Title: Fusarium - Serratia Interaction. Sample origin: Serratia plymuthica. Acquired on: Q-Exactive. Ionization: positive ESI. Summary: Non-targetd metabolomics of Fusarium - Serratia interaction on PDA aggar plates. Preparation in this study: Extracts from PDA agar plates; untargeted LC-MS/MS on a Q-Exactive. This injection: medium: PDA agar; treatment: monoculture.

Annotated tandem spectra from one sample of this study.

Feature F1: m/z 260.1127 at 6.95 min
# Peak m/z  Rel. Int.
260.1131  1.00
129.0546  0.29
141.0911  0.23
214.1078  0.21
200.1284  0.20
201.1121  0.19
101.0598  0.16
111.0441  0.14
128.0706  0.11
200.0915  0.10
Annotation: Likely formula C11H17NO6 ([M+H]+, ion C11H18NO6+).
Fragment ions: 101.0598 = C5H9O2+ | 111.0441 = C6H7O2+ | 128.0706 = C6H10NO2+ | 129.0546 = C6H9O3+ | 141.0911 = C8H13O2+ | 200.0915 = C9H14NO4+ (C2H4O2 lost) | 201.1121 = C10H17O4+ (CHNO2 lost) | 214.1078 = C10H16NO4+ (CH2O2 lost) | 260.1131 = C11H18NO6+ (precursor)

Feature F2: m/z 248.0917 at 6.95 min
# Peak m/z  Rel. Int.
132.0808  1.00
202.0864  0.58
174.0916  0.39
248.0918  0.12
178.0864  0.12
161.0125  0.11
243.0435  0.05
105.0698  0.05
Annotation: Likely formula C13H13NO4 ([M+H]+, ion C13H14NO4+).
Fragment ions: 105.0698 = C8H9+ | 132.0808 = C9H10N+ | 174.0916 = C11H12NO+ (C2H2O3 lost) | 178.0864 = C10H12NO2+ (C3H2O2 lost) | 202.0864 = C12H12NO2+ (CH2O2 lost) | 248.0918 = C13H14NO4+ (precursor)

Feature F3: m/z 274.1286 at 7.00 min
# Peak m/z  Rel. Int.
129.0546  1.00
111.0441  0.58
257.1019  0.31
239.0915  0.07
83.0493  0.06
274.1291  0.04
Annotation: Ion formula C12H20NO6+; adduct and structure open.
Fragment ions: 83.0493 = C5H7O+ | 111.0441 = C6H7O2+ | 129.0546 = C6H9O3+ | 239.0915 = C12H15O5+ (H2O + NH3 lost) | 257.1019 = C12H17O6+ (NH3 lost) | 274.1291 = C12H20NO6+ (precursor)

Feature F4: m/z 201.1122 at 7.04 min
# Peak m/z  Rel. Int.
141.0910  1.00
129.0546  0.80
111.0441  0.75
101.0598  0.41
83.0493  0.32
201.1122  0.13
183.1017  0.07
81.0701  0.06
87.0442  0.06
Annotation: Ion formula C10H17O4+; adduct and structure open.
Fragment ions: 81.0701 = C6H9+ | 83.0493 = C5H7O+ | 87.0442 = C4H7O2+ | 101.0598 = C5H9O2+ | 111.0441 = C6H7O2+ (C4H10O2 lost) | 129.0546 = C6H9O3+ (C4H8O lost) | 141.0910 = C8H13O2+ (C2H4O2 lost) | 183.1017 = C10H15O3+ (H2O lost) | 201.1122 = C10H17O4+ (precursor)

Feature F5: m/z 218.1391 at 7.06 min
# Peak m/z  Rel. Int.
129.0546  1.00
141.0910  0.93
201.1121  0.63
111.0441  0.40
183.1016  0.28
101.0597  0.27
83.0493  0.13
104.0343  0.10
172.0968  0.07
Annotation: Ion formula C10H20NO4+; adduct and structure open.
Fragment ions: 83.0493 = C5H7O+ | 101.0597 = C5H9O2+ | 111.0441 = C6H7O2+ | 129.0546 = C6H9O3+ (C4H11NO lost) | 141.0910 = C8H13O2+ (C2H7NO2 lost) | 172.0968 = C8H14NO3+ (C2H6O lost) | 183.1016 = C10H15O3+ (H2O + NH3 lost) | 201.1121 = C10H17O4+ (NH3 lost)

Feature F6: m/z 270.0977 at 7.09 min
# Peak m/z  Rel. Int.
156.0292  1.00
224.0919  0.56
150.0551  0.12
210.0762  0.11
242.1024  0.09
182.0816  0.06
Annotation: Likely formula C12H15NO6 ([M+H]+, ion C12H16NO6+). Class: Carboxylic acids and derivatives.
Fragment ions: 150.0551 = C8H8NO2+ | 156.0292 = C6H6NO4+ | 182.0816 = C9H12NO3+ (C3H4O3 lost) | 210.0762 = C10H12NO4+ (C2H4O2 lost) | 224.0919 = C11H14NO4+ (CH2O2 lost) | 242.1024 = C11H16NO5+ (CO lost)
Candidates for C12H15NO6 [M+H]+, with the chance of each: CCC(C)C(NC(=O)c1ccc(C(=O)O)o1)C(=O)O (in silico), p=0.15 | CCC(C)C(NC(=O)c1cc(=O)c(O)co1)C(=O)O (in silico), p=0.03 | none of these, p=0.82

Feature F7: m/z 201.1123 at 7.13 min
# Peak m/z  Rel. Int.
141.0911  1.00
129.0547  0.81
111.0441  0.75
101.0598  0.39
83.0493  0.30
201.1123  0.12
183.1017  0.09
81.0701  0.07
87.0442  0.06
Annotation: Ion formula C10H17O4+; adduct and structure open.
Fragment ions: 81.0701 = C6H9+ | 83.0493 = C5H7O+ | 87.0442 = C4H7O2+ | 101.0598 = C5H9O2+ | 111.0441 = C6H7O2+ (C4H10O2 lost) | 129.0547 = C6H9O3+ (C4H8O lost) | 141.0911 = C8H13O2+ (C2H4O2 lost) | 183.1017 = C10H15O3+ (H2O lost) | 201.1123 = C10H17O4+ (precursor)

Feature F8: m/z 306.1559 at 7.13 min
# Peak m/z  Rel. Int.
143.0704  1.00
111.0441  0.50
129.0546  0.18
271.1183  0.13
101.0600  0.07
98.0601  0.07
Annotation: Likely formula C13H20O7 ([M+NH4]+, ion C13H24NO7+).
Fragment ions: 101.0600 = C5H9O2+ | 111.0441 = C6H7O2+ | 129.0546 = C6H9O3+ | 143.0704 = C7H11O3+ | 271.1183 = C13H19O6+ (H2O + NH3 lost)

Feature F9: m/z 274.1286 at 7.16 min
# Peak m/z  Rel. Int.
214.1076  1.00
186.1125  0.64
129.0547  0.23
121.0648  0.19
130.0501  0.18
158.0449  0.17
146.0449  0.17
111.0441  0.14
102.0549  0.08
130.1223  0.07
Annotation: Ion formula C12H20NO6+; adduct and structure open. Class: Carboxylic acids and derivatives.
Fragment ions: 102.0549 = C4H8NO2+ | 111.0441 = C6H7O2+ | 121.0648 = C8H9O+ | 129.0547 = C6H9O3+ | 130.0501 = C5H8NO3+ | 130.1223 = C7H16NO+ | 146.0449 = C5H8NO4+ | 158.0449 = C6H8NO4+ | 186.1125 = C9H16NO3+ (C3H4O3 lost) | 214.1076 = C10H16NO4+ (C2H4O2 lost)

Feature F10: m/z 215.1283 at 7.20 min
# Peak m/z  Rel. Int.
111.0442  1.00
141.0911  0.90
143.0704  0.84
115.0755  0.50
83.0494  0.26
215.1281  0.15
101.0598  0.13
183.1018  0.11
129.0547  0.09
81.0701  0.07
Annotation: Ion formula C11H19O4+; adduct and structure open.
Fragment ions: 81.0701 = C6H9+ | 83.0494 = C5H7O+ | 101.0598 = C5H9O2+ | 111.0442 = C6H7O2+ | 115.0755 = C6H11O2+ | 129.0547 = C6H9O3+ (C5H10O lost) | 141.0911 = C8H13O2+ (C3H6O2 lost) | 143.0704 = C7H11O3+ (C4H8O lost) | 183.1018 = C10H15O3+ (CH4O lost) | 215.1281 = C11H19O4+ (precursor)

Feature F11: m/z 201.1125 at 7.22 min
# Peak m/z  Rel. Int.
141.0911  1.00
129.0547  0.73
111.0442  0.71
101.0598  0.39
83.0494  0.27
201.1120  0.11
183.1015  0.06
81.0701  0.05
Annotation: Ion formula C10H17O4+; adduct and structure open.
Fragment ions: 81.0701 = C6H9+ | 83.0494 = C5H7O+ | 101.0598 = C5H9O2+ | 111.0442 = C6H7O2+ (C4H10O2 lost) | 129.0547 = C6H9O3+ (C4H8O lost) | 141.0911 = C8H13O2+ (C2H4O2 lost) | 183.1015 = C10H15O3+ (H2O lost) | 201.1120 = C10H17O4+ (precursor)

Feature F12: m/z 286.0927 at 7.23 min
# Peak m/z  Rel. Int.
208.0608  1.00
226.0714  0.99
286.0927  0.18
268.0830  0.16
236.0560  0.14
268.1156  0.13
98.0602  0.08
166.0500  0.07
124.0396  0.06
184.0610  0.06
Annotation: Likely formula C12H15NO7 ([M+H]+, ion C12H16NO7+).
Fragment ions: 98.0602 = C5H8NO+ | 124.0396 = C6H6NO2+ | 166.0500 = C8H8NO3+ | 184.0610 = C8H10NO4+ | 208.0608 = C10H10NO4+ (C2H6O3 lost) | 226.0714 = C10H12NO5+ (C2H4O2 lost) | 236.0560 = C11H10NO5+ (CH6O2 lost) | 268.0830 = C12H14NO6+ (H2O lost) | 286.0927 = C12H16NO7+ (precursor)

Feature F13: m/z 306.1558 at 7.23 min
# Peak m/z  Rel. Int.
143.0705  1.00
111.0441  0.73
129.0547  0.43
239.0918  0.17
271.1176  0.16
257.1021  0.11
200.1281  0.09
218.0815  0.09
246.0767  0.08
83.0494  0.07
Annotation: Likely formula C13H20O7 ([M+NH4]+, ion C13H24NO7+).
Fragment ions: 83.0494 = C5H7O+ | 111.0441 = C6H7O2+ | 129.0547 = C6H9O3+ | 143.0705 = C7H11O3+ | 200.1281 = C10H18NO3+ | 218.0815 = C12H12NO3+ (CH12O4 lost) | 239.0918 = C12H15O5+ (CH9NO2 lost) | 257.1021 = C12H17O6+ (CH7NO lost) | 271.1176 = C13H19O6+ (H2O + NH3 lost)

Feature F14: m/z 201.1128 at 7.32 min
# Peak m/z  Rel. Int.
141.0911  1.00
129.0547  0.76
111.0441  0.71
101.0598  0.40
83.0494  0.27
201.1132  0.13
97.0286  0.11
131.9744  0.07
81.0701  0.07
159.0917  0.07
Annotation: Ion formula C10H17O4+; adduct and structure open. Possibly formed in the source.
Fragment ions: 81.0701 = C6H9+ | 83.0494 = C5H7O+ | 97.0286 = C5H5O2+ | 101.0598 = C5H9O2+ | 111.0441 = C6H7O2+ (C4H10O2 lost) | 129.0547 = C6H9O3+ (C4H8O lost) | 141.0911 = C8H13O2+ (C2H4O2 lost) | 201.1132 = C10H17O4+ (precursor)

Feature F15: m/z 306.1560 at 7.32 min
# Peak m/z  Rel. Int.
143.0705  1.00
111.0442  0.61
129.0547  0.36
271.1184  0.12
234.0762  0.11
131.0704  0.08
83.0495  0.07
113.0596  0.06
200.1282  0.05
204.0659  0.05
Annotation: Likely formula C13H20O7 ([M+NH4]+, ion C13H24NO7+).
Fragment ions: 83.0495 = C5H7O+ | 111.0442 = C6H7O2+ | 113.0596 = C6H9O2+ | 129.0547 = C6H9O3+ | 131.0704 = C6H11O3+ | 143.0705 = C7H11O3+ | 200.1282 = C10H18NO3+ | 204.0659 = C11H10NO3+ | 271.1184 = C13H19O6+ (H2O + NH3 lost)

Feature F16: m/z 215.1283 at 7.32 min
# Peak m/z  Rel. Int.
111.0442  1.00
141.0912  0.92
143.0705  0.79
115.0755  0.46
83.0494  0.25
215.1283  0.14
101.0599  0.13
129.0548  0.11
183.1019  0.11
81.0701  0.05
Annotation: Ion formula C11H19O4+; adduct and structure open.
Fragment ions: 81.0701 = C6H9+ | 83.0494 = C5H7O+ | 101.0599 = C5H9O2+ | 111.0442 = C6H7O2+ | 115.0755 = C6H11O2+ | 129.0548 = C6H9O3+ (C5H10O lost) | 141.0912 = C8H13O2+ (C3H6O2 lost) | 143.0705 = C7H11O3+ (C4H8O lost) | 183.1019 = C10H15O3+ (CH4O lost) | 215.1283 = C11H19O4+ (precursor)

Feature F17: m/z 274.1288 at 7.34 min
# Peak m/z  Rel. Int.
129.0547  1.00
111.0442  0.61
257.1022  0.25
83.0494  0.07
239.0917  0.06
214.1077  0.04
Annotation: Ion formula C12H20NO6+; adduct and structure open.
Fragment ions: 83.0494 = C5H7O+ | 111.0442 = C6H7O2+ | 129.0547 = C6H9O3+ | 214.1077 = C10H16NO4+ (C2H4O2 lost) | 239.0917 = C12H15O5+ (H2O + NH3 lost) | 257.1022 = C12H17O6+ (NH3 lost)

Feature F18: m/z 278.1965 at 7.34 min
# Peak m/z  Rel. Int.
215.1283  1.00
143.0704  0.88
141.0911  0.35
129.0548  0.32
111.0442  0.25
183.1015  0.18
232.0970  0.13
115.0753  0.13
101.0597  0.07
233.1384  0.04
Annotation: Best ion formula, uncertain: C13H28NO5+.
Fragment ions: 101.0597 = C5H9O2+ | 111.0442 = C6H7O2+ | 115.0753 = C6H11O2+ | 129.0548 = C6H9O3+ | 141.0911 = C8H13O2+ | 143.0704 = C7H11O3+ | 183.1015 = C10H15O3+ (C3H13NO2 lost) | 215.1283 = C11H19O4+ (C2H9NO lost) | 233.1384 = C11H21O5+ (C2H7N lost)

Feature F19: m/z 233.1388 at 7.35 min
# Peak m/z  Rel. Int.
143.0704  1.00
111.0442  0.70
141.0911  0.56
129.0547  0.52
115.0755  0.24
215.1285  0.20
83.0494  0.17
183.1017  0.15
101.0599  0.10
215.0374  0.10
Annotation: Likely formula C11H20O5 ([M+H]+, ion C11H21O5+).
Fragment ions: 83.0494 = C5H7O+ | 101.0599 = C5H9O2+ | 111.0442 = C6H7O2+ | 115.0755 = C6H11O2+ | 129.0547 = C6H9O3+ | 141.0911 = C8H13O2+ (C3H8O3 lost) | 143.0704 = C7H11O3+ (C4H10O2 lost) | 183.1017 = C10H15O3+ (CH6O2 lost) | 215.1285 = C11H19O4+ (H2O lost)

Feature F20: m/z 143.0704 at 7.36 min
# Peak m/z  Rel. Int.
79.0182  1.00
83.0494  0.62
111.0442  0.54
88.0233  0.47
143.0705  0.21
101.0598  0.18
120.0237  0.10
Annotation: Ion formula C7H11O3+; adduct and structure open.
Fragment ions: 79.0182 = C5H3O+ (C2H8O2 lost) | 83.0494 = C5H7O+ (C2H4O2 lost) | 101.0598 = C5H9O2+ (C2H2O lost) | 111.0442 = C6H7O2+ (CH4O lost) | 143.0705 = C7H11O3+ (precursor)
Candidates for C7H10O3 [M+H]+, with the chance of each: 4,4-dimethoxycyclopent-2-en-1-one, COC1(OC)C=CC(=O)C1, p=0.13 | 3,4-dimethoxycyclopent-2-en-1-one, COC1=CC(=O)CC1OC, p=0.11 | 3,5-dimethoxycyclopent-2-en-1-one, COC1=CC(=O)C(OC)C1, p=0.03 | none of these, p=0.73

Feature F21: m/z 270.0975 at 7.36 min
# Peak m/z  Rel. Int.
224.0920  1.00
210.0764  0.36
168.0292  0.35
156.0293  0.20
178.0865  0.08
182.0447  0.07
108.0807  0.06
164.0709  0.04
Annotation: Likely formula C12H15NO6 ([M+H]+, ion C12H16NO6+). Class: Carboxylic acids and derivatives.
Fragment ions: 108.0807 = C7H10N+ | 156.0293 = C6H6NO4+ | 164.0709 = C9H10NO2+ | 168.0292 = C7H6NO4+ | 178.0865 = C10H12NO2+ (C2H4O4 lost) | 182.0447 = C8H8NO4+ (C4H8O2 lost) | 210.0764 = C10H12NO4+ (C2H4O2 lost) | 224.0920 = C11H14NO4+ (CH2O2 lost)
Candidates for C12H15NO6 [M+H]+, with the chance of each: CC(C)CC(NC(=O)c1ccc(C(=O)O)o1)C(=O)O (in silico), p=0.09 | CC(C)CC(C(=O)O)N1C(=O)C=C(C(=O)O)CC1=O, p=0.07 | CC(C)CC(NC(=O)c1cc(=O)c(O)co1)C(=O)O (in silico), p=0.07 | none of these, p=0.77

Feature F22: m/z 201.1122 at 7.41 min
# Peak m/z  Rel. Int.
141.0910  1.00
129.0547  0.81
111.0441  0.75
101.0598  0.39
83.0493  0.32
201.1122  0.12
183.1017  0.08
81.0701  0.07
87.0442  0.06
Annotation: Ion formula C10H17O4+; adduct and structure open. Possibly formed in the source.
Fragment ions: 81.0701 = C6H9+ | 83.0493 = C5H7O+ | 87.0442 = C4H7O2+ | 101.0598 = C5H9O2+ | 111.0441 = C6H7O2+ (C4H10O2 lost) | 129.0547 = C6H9O3+ (C4H8O lost) | 141.0910 = C8H13O2+ (C2H4O2 lost) | 183.1017 = C10H15O3+ (H2O lost) | 201.1122 = C10H17O4+ (precursor)

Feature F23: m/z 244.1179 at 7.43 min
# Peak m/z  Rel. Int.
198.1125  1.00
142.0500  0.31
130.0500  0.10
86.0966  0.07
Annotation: Likely formula C11H17NO5 ([M+H]+, ion C11H18NO5+). Class: Carboxylic acids and derivatives.
Fragment ions: 86.0966 = C5H12N+ | 130.0500 = C5H8NO3+ | 142.0500 = C6H8NO3+ | 198.1125 = C10H16NO3+ (CH2O2 lost)

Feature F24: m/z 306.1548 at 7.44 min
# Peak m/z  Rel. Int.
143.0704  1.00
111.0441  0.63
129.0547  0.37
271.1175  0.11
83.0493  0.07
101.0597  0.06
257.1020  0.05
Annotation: Ion formula C13H24NO7+; adduct and structure open.
Fragment ions: 83.0493 = C5H7O+ | 101.0597 = C5H9O2+ | 111.0441 = C6H7O2+ | 129.0547 = C6H9O3+ | 143.0704 = C7H11O3+ | 257.1020 = C12H17O6+ (CH7NO lost) | 271.1175 = C13H19O6+ (H2O + NH3 lost)

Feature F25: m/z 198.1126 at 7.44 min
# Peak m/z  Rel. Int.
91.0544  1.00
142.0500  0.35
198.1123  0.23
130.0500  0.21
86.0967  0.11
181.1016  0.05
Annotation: Ion formula C10H16NO3+; adduct and structure open.
Fragment ions: 86.0967 = C5H12N+ | 91.0544 = C7H7+ | 130.0500 = C5H8NO3+ (C5H8 lost) | 142.0500 = C6H8NO3+ (C4H8 lost) | 198.1123 = C10H16NO3+ (precursor)

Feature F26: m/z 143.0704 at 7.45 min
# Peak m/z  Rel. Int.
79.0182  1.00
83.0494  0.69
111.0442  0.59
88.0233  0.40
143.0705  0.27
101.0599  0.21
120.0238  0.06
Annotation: Ion formula C7H11O3+; adduct and structure open.
Fragment ions: 79.0182 = C5H3O+ (C2H8O2 lost) | 83.0494 = C5H7O+ (C2H4O2 lost) | 101.0599 = C5H9O2+ (C2H2O lost) | 111.0442 = C6H7O2+ (CH4O lost) | 143.0705 = C7H11O3+ (precursor)
Candidates for C7H10O3 [M+H]+, with the chance of each: 4,4-dimethoxycyclopent-2-en-1-one, COC1(OC)C=CC(=O)C1, p=0.13 | 3,4-dimethoxycyclopent-2-en-1-one, COC1=CC(=O)CC1OC, p=0.11 | 3,5-dimethoxycyclopent-2-en-1-one, COC1=CC(=O)C(OC)C1, p=0.03 | none of these, p=0.73

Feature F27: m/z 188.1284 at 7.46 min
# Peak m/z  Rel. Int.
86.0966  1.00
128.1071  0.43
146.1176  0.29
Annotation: Likely formula C9H17NO3 ([M+H]+, ion C9H18NO3+). Class: Carboxylic acids and derivatives.
Fragment ions: 86.0966 = C5H12N+ | 128.1071 = C7H14NO+ (C2H4O2 lost) | 146.1176 = C7H16NO2+ (C2H2O lost)

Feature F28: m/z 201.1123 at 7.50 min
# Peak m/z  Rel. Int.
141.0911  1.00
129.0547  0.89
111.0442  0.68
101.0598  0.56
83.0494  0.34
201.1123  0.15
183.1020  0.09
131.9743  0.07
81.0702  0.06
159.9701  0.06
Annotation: Ion formula C10H17O4+; adduct and structure open.
Fragment ions: 81.0702 = C6H9+ | 83.0494 = C5H7O+ | 101.0598 = C5H9O2+ | 111.0442 = C6H7O2+ (C4H10O2 lost) | 129.0547 = C6H9O3+ (C4H8O lost) | 141.0911 = C8H13O2+ (C2H4O2 lost) | 183.1020 = C10H15O3+ (H2O lost) | 201.1123 = C10H17O4+ (precursor)

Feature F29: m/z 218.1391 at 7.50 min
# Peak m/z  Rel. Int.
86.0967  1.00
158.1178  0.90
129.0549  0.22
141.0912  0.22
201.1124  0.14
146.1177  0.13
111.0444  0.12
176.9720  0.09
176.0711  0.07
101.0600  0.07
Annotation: Ion formula C10H20NO4+; adduct and structure open. Class: Carboxylic acids and derivatives.
Fragment ions: 86.0967 = C5H12N+ | 101.0600 = C5H9O2+ | 111.0444 = C6H7O2+ | 129.0549 = C6H9O3+ (C4H11NO lost) | 141.0912 = C8H13O2+ (C2H7NO2 lost) | 146.1177 = C7H16NO2+ (C3H4O2 lost) | 158.1178 = C8H16NO2+ (C2H4O2 lost) | 201.1124 = C10H17O4+ (NH3 lost)

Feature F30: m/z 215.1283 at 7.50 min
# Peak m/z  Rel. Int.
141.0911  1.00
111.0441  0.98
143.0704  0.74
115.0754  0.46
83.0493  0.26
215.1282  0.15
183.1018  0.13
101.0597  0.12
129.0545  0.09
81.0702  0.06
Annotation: Ion formula C11H19O4+; adduct and structure open.
Fragment ions: 81.0702 = C6H9+ | 83.0493 = C5H7O+ | 101.0597 = C5H9O2+ | 111.0441 = C6H7O2+ | 115.0754 = C6H11O2+ | 129.0545 = C6H9O3+ (C5H10O lost) | 141.0911 = C8H13O2+ (C3H6O2 lost) | 143.0704 = C7H11O3+ (C4H8O lost) | 183.1018 = C10H15O3+ (CH4O lost) | 215.1282 = C11H19O4+ (precursor)

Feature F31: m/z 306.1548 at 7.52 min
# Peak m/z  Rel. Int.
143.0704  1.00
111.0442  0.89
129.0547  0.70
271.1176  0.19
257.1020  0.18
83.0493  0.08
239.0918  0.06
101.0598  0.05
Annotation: Ion formula C13H24NO7+; adduct and structure open.
Fragment ions: 83.0493 = C5H7O+ | 101.0598 = C5H9O2+ | 111.0442 = C6H7O2+ | 129.0547 = C6H9O3+ | 143.0704 = C7H11O3+ | 239.0918 = C12H15O5+ (CH9NO2 lost) | 257.1020 = C12H17O6+ (CH7NO lost) | 271.1176 = C13H19O6+ (H2O + NH3 lost)

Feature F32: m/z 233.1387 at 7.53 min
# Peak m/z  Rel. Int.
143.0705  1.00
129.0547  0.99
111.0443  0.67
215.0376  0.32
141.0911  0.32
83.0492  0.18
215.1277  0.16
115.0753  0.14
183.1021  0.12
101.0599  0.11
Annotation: Likely formula C11H20O5 ([M+H]+, ion C11H21O5+).
Fragment ions: 83.0492 = C5H7O+ | 101.0599 = C5H9O2+ | 111.0443 = C6H7O2+ | 115.0753 = C6H11O2+ | 129.0547 = C6H9O3+ | 141.0911 = C8H13O2+ (C3H8O3 lost) | 143.0705 = C7H11O3+ (C4H10O2 lost) | 183.1021 = C10H15O3+ (CH6O2 lost) | 215.1277 = C11H19O4+ (H2O lost)

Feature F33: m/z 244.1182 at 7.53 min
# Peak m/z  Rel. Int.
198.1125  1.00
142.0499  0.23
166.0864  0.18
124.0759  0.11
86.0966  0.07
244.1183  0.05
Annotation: Ion formula C11H18NO5+; adduct and structure open. Class: Carboxylic acids and derivatives.
Fragment ions: 86.0966 = C5H12N+ | 124.0759 = C7H10NO+ | 142.0499 = C6H8NO3+ | 166.0864 = C9H12NO2+ (C2H6O3 lost) | 198.1125 = C10H16NO3+ (CH2O2 lost) | 244.1183 = C11H18NO5+ (precursor)
Candidates for C11H19NO6 [M+H-H2O]+, with the chance of each: Leucinopine, CC(C)CC(NC(CCC(=O)O)C(=O)O)C(=O)O, p=0.19 | none of these, p=0.81

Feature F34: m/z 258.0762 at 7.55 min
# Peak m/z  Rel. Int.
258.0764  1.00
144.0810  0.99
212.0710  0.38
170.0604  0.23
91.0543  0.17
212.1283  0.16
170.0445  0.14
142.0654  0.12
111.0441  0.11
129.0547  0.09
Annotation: Ion formula C14H12NO4+; adduct and structure open.
Fragment ions: 91.0543 = C7H7+ | 111.0441 = C6H7O2+ | 142.0654 = C10H8N+ | 144.0810 = C10H10N+ | 170.0445 = C7H8NO4+ (C7H4 lost) | 170.0604 = C11H8NO+ (C3H4O3 lost) | 212.0710 = C13H10NO2+ (CH2O2 lost) | 258.0764 = C14H12NO4+ (precursor)

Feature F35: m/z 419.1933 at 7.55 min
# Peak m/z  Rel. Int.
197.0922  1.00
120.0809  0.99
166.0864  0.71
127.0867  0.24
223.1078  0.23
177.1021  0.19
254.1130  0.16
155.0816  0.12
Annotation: Likely formula C20H26N4O6 ([M+H]+, ion C20H27N4O6+).
Fragment ions: 120.0809 = C8H10N+ | 127.0867 = C6H11N2O+ | 155.0816 = C7H11N2O2+ | 166.0864 = C9H12NO2+ | 177.1021 = C10H13N2O+ | 197.0922 = C9H13N2O3+ | 223.1078 = C11H15N2O3+ | 254.1130 = C11H16N3O4+

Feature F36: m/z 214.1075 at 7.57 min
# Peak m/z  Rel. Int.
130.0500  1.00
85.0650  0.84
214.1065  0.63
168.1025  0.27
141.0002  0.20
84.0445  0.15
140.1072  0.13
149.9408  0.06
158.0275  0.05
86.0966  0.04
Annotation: Ion formula C10H16NO4+; adduct and structure open. Class: Carboxylic acids and derivatives.
Fragment ions: 84.0445 = C4H6NO+ | 85.0650 = C5H9O+ | 86.0966 = C5H12N+ | 130.0500 = C5H8NO3+ (C5H8O lost) | 140.1072 = C8H14NO+ (C2H2O3 lost) | 168.1025 = C9H14NO2+ (CH2O2 lost) | 214.1065 = C10H16NO4+ (precursor)

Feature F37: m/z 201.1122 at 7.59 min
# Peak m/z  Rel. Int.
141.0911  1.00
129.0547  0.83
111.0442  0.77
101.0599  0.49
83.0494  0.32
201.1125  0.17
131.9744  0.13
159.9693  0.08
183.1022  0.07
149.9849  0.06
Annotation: Ion formula C10H17O4+; adduct and structure open.
Fragment ions: 83.0494 = C5H7O+ | 101.0599 = C5H9O2+ | 111.0442 = C6H7O2+ (C4H10O2 lost) | 129.0547 = C6H9O3+ (C4H8O lost) | 141.0911 = C8H13O2+ (C2H4O2 lost) | 183.1022 = C10H15O3+ (H2O lost) | 201.1125 = C10H17O4+ (precursor)

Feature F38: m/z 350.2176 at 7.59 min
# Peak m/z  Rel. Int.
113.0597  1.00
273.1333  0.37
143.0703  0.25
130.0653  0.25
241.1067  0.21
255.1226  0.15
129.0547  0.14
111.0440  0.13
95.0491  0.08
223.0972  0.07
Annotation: Ion formula C16H32NO7+; adduct and structure open.
Fragment ions: 95.0491 = C6H7O+ | 111.0440 = C6H7O2+ | 113.0597 = C6H9O2+ | 129.0547 = C6H9O3+ | 143.0703 = C7H11O3+ | 255.1226 = C13H19O5+ (C3H13NO2 lost) | 273.1333 = C13H21O6+ (C3H11NO lost)
